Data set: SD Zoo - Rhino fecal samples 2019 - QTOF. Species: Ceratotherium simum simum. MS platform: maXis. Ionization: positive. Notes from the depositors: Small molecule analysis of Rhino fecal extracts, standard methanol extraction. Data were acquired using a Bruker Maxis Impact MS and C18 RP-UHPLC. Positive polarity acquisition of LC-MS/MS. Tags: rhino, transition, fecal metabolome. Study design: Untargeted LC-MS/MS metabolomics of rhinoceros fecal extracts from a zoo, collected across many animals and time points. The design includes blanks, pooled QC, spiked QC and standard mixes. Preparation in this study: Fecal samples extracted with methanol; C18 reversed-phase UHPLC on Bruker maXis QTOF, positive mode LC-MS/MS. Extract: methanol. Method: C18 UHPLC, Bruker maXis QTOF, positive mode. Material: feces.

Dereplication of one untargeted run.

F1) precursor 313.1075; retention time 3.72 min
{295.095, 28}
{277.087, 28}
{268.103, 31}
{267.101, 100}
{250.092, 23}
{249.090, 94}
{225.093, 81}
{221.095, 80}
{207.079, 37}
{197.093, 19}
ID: Ion formula C18H17O5+; adduct and structure open. Another ion of the same compound would help confirm this. (p = 0.92).
Peak formulas, by exact mass: 221.095 = C16H13O+ loss of C2H4O4; 249.090 = C17H13O2+ loss of CH2O2 + H2O; 267.101 = C17H15O3+ loss of CH2O2; 277.087 = C18H13O3+ loss of 2 H2O; 295.095 = C18H15O4+ loss of H2O

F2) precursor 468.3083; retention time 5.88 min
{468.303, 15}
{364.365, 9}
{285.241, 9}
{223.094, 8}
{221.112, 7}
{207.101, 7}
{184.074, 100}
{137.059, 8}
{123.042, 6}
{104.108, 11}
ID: lysophosphatidylcholine; LPC 14:0; C22H46NO7P; [M+H]+.
Peak formulas, by exact mass: 104.108 = C5H14NO+; 184.074 = C5H15NO4P+; 207.101 = C12H15O3+; 285.241 = C17H33O3+; 468.303 = C22H47NO7P+ (precursor)

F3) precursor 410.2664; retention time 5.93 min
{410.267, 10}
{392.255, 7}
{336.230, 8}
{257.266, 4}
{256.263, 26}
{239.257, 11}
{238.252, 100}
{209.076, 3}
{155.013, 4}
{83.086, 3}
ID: Lipid LPE O-14:1 (C19H40NO6P, [M+H]+); chains and positions are not fixed. (p = 0.92).
Peak formulas, by exact mass: 238.252 = C16H32N+; 256.263 = C16H34NO+; 336.230 = C16H35NO4P+ loss of C3H6O2; 392.255 = C19H39NO5P+ loss of H2O; 410.267 = C19H41NO6P+ (precursor)

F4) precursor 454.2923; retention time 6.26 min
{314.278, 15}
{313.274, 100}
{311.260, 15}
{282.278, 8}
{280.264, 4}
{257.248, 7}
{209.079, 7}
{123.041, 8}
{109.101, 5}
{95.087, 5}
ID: [M+H]+ of LPE 16:0, C21H44NO7P (rule-based lipid annotation).
Peak formulas, by exact mass: 109.101 = C8H13+; 257.248 = C16H33O2+; 280.264 = C18H34NO+; 282.278 = C18H36NO+; 313.274 = C19H37O3+

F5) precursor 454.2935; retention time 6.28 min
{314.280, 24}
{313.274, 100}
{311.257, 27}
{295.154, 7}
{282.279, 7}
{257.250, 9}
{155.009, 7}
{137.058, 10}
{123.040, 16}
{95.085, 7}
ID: Lipid: LPE 16:0 (C21H44NO7P, [M+H]+).
Peak formulas, by exact mass: 95.085 = C7H11+; 155.009 = C3H8O5P+; 282.279 = C18H36NO+; 311.257 = C19H35O3+; 313.274 = C19H37O3+

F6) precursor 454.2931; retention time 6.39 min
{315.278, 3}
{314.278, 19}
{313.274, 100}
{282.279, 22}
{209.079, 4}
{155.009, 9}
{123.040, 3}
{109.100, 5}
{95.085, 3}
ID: Fragments are those of a lysophosphatidylethanolamine. Mass fits LPE 16:0, C21H44NO7P, as [M+H]+.
Peak formulas, by exact mass: 109.100 = C8H13+; 155.009 = C3H8O5P+; 282.279 = C18H36NO+; 313.274 = C19H37O3+

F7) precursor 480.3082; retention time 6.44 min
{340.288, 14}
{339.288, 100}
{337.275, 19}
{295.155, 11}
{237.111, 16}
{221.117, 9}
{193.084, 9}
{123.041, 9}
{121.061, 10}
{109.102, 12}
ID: [M+H]+ of LPE 18:1, C23H46NO7P (rule-based lipid annotation).
Peak formulas, by exact mass: 109.102 = C8H13+; 221.117 = C13H17O3+; 337.275 = C21H37O3+; 339.288 = C21H39O3+

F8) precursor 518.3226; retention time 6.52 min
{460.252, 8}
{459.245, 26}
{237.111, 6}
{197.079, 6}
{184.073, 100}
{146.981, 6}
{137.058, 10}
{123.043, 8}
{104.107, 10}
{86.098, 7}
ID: Ion formula C24H50NNaO7P+; adduct and structure open. Likely class: Glycerophospholipids. (p = 1.00).
Peak formulas, by exact mass: 104.107 = C5H14NO+; 146.981 = C2H5NaO4P+; 459.245 = C21H41NaO7P+ loss of C3H9N

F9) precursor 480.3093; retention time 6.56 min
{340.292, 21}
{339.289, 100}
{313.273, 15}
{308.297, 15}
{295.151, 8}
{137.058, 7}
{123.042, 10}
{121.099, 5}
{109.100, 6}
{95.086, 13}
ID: LPE 18:1, C23H46NO7P, [M+H]+; lysophosphatidylethanolamine by its class-specific fragments.
Peak formulas, by exact mass: 95.086 = C7H11+; 313.273 = C19H37O3+; 339.289 = C21H39O3+

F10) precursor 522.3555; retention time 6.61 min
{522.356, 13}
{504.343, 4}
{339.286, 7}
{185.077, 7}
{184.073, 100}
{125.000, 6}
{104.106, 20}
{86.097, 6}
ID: lysophosphatidylcholine; LPC 18:1; C26H52NO7P; [M+H]+.
Peak formulas, by exact mass: 86.097 = C5H12N+; 104.106 = C5H14NO+; 125.000 = C2H6O4P+; 184.073 = C5H15NO4P+; 522.356 = C26H53NO7P+ (precursor)

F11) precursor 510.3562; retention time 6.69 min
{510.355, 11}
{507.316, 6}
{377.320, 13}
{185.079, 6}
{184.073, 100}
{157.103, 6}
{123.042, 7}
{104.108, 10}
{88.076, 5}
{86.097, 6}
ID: lysophosphatidylcholine; LPC 17:0; C25H52NO7P; [M+H]+.
Peak formulas, by exact mass: 88.076 = C4H10NO+; 184.073 = C5H15NO4P+; 510.355 = C25H53NO7P+ (precursor)

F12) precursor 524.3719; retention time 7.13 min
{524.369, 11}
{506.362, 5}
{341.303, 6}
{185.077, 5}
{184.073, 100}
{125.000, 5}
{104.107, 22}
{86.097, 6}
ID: [M+H]+ of LPC 18:0, C26H54NO7P (rule-based lipid annotation).
Peak formulas, by exact mass: 86.097 = C5H12N+; 104.107 = C5H14NO+; 125.000 = C2H6O4P+; 184.073 = C5H15NO4P+; 341.303 = C21H41O3+; 506.362 = C26H53NO6P+ loss of H2O; 524.369 = C26H55NO7P+ (precursor)

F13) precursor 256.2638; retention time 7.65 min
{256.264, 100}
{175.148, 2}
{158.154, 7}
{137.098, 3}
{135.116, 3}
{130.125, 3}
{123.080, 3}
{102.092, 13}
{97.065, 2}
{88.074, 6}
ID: Likely formula C16H33NO ([M+H]+, ion C16H34NO+). (p = 0.93).
Peak formulas, by exact mass: 97.065 = C6H9O+; 102.092 = C5H12NO+; 135.116 = C10H15+; 158.154 = C9H20NO+ loss of C7H14; 256.264 = C16H34NO+ (precursor)
Structure candidates for C16H33NO [M+H]+, most likely first: N-heptylnonanamide, CCCCCCCCC(=O)NCCCCCCC, p=38%; N-undecylpentanamide, CCCCCCCCCCCNC(=O)CCCC, p=17%; N-heptyl-7-methyloctanamide, CCCCCCCNC(=O)CCCCCC(C)C, p=4%; N-tetradecylacetamide, CCCCCCCCCCCCCCNC(C)=O, p=3%; other, p=38%

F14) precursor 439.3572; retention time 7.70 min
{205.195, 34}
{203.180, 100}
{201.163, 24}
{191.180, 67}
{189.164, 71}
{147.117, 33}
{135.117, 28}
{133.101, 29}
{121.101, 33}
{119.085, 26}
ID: Ion formula C30H47O2+; adduct and structure open. Likely class: Prenol lipids. (p = 1.00).
Peak formulas, by exact mass: 119.085 = C9H11+; 121.101 = C9H13+; 133.101 = C10H13+; 135.117 = C10H15+; 147.117 = C11H15+; 189.164 = C14H21+; 191.180 = C14H23+; 201.163 = C15H21+; 203.180 = C15H23+; 205.195 = C15H25+

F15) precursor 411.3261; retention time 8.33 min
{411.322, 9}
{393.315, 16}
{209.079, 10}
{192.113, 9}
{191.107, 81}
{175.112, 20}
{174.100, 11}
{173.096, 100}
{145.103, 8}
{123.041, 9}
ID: Ion formula C28H43O2+; adduct and structure open. Likely class: Steroids and steroid derivatives. (p = 1.00).
Peak formulas, by exact mass: 173.096 = C12H13O+; 175.112 = C12H15O+; 191.107 = C12H15O2+; 393.315 = C28H41O+ loss of H2O; 411.322 = C28H43O2+ (precursor)

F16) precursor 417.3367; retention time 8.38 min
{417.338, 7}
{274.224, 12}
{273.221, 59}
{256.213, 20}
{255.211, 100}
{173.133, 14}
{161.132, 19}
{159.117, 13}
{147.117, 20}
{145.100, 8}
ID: Formula C27H44O3, ion [M+H]+. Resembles Tigogenin (CC1CCC2(OC1)OC1CC3C4CCC5CC(O)CCC5(C)C4CCC3(C)C1C2C) but not peak for peak; possibly an isomer. Compound class: Prenol lipids.
Peak formulas, by exact mass: 145.100 = C11H13+; 147.117 = C11H15+; 159.117 = C12H15+; 161.132 = C12H17+; 255.211 = C19H27+; 273.221 = C19H29O+; 417.338 = C27H45O3+ (precursor)

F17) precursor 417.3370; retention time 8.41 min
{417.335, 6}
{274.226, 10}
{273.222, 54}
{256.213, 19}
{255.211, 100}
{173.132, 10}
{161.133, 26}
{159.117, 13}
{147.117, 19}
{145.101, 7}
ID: Level 3: C27H44O3 | [M+H]+ | Tigogenin or isomer | CC1CCC2(OC1)OC1CC3C4CCC5CC(O)CCC5(C)C4CCC3(C)C1C2C. Compound class: Lipids and lipid-like molecules > Prenol lipids.
Peak formulas, by exact mass: 145.101 = C11H13+; 147.117 = C11H15+; 159.117 = C12H15+; 161.133 = C12H17+; 173.132 = C13H17+; 255.211 = C19H27+; 273.222 = C19H29O+; 417.335 = C27H45O3+ (precursor)

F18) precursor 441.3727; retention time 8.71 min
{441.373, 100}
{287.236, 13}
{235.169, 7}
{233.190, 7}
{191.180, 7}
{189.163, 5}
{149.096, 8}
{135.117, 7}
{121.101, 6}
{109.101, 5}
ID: Formula C30H48O2, ion [M+H]+. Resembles 11-oxo-alpha-amyrin (CC1CCC2(C)CCC3(C)C(=CC(=O)C4C5(C)CCC(O)C(C)(C)C5CCC43C)C2C1C) but not peak for peak; possibly an isomer. Class: Lipids and lipid-like molecules / Prenol lipids.
Peak formulas, by exact mass: 109.101 = C8H13+; 121.101 = C9H13+; 135.117 = C10H15+; 149.096 = C10H13O+; 189.163 = C14H21+; 233.190 = C16H25O+; 235.169 = C15H23O2+; 287.236 = C20H31O+; 441.373 = C30H49O2+ (precursor)

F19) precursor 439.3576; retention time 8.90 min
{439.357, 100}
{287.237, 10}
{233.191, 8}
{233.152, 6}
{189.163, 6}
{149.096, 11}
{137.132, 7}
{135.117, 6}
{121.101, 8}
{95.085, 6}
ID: Likely formula C30H46O2 ([M+H]+, ion C30H47O2+). Likely class: Prenol lipids. (p = 0.93).
Peak formulas, by exact mass: 95.085 = C7H11+; 121.101 = C9H13+; 135.117 = C10H15+; 137.132 = C10H17+; 149.096 = C10H13O+; 189.163 = C14H21+; 233.152 = C15H21O2+; 287.237 = C20H31O+; 439.357 = C30H47O2+ (precursor)

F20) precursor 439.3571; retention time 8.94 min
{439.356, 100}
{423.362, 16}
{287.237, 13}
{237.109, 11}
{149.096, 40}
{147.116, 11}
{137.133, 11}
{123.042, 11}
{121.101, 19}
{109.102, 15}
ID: Ion formula C30H47O2+; adduct and structure open. Likely class: Prenol lipids. (p = 1.00).
Peak formulas, by exact mass: 109.102 = C8H13+; 121.101 = C9H13+; 137.133 = C10H17+; 147.116 = C11H15+; 149.096 = C10H13O+; 287.237 = C20H31O+; 439.356 = C30H47O2+ (precursor)

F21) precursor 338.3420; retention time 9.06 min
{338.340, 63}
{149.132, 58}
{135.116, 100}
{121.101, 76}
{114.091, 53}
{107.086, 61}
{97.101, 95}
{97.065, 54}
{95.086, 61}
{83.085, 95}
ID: Ion formula C22H44NO+; adduct and structure open. Likely class: Fatty Acyls. (p = 1.00).
Peak formulas, by exact mass: 83.085 = C6H11+; 95.086 = C7H11+; 97.065 = C6H9O+; 97.101 = C7H13+; 107.086 = C8H11+; 114.091 = C6H12NO+; 121.101 = C9H13+; 135.116 = C10H15+; 149.132 = C11H17+; 338.340 = C22H44NO+ (precursor)

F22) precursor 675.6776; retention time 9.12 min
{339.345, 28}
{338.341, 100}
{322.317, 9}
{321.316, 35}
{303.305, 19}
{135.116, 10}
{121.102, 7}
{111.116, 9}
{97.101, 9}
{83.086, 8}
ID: Ion formula C44H87N2O2+; adduct and structure open. Likely class: Fatty Acyls. (p = 0.99).
Peak formulas, by exact mass: 83.086 = C6H11+; 97.101 = C7H13+; 111.116 = C8H15+; 121.102 = C9H13+; 135.116 = C10H15+; 303.305 = C22H39+; 321.316 = C22H41O+; 338.341 = C22H44NO+

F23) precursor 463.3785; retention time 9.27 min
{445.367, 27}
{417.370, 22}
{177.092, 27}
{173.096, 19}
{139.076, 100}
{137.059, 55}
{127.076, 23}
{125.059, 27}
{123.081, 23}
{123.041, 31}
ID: Ion formula C29H51O4+; adduct and structure open. (p = 0.96).
Peak formulas, by exact mass: 125.059 = C7H9O2+; 127.076 = C7H11O2+; 139.076 = C8H11O2+; 173.096 = C12H13O+; 417.370 = C28H49O2+ loss of CH2O2; 445.367 = C29H49O3+ loss of H2O
Structure candidates for C29H50O4 [M+H]+, most likely first: Alpha-Tocospiro A, CC(=O)C1(O)C(C)=C(C)C(=O)C12CCC(C)(CCCC(C)CCCC(C)CCCC(C)C)O2, p=16%; other, p=84%

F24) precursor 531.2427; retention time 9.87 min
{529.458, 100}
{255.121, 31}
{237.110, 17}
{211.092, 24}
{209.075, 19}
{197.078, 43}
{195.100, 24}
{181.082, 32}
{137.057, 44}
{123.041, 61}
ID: Not annotated.

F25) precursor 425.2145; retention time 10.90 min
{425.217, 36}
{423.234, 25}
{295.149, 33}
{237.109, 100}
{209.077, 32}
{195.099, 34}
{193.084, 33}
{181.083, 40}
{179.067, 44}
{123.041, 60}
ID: Likely formula C20H34O8 ([M+Na]+, ion C20H34NaO8+). (p = 0.90)

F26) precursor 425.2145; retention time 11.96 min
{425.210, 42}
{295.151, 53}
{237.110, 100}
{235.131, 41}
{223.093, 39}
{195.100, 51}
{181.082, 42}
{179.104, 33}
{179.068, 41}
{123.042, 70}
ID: Likely formula C20H34O8 ([M+Na]+, ion C20H34NaO8+). (p = 0.90).
Peak formulas, by exact mass: 179.104 = C9H16NaO2+; 425.210 = C20H34NaO8+ (precursor)
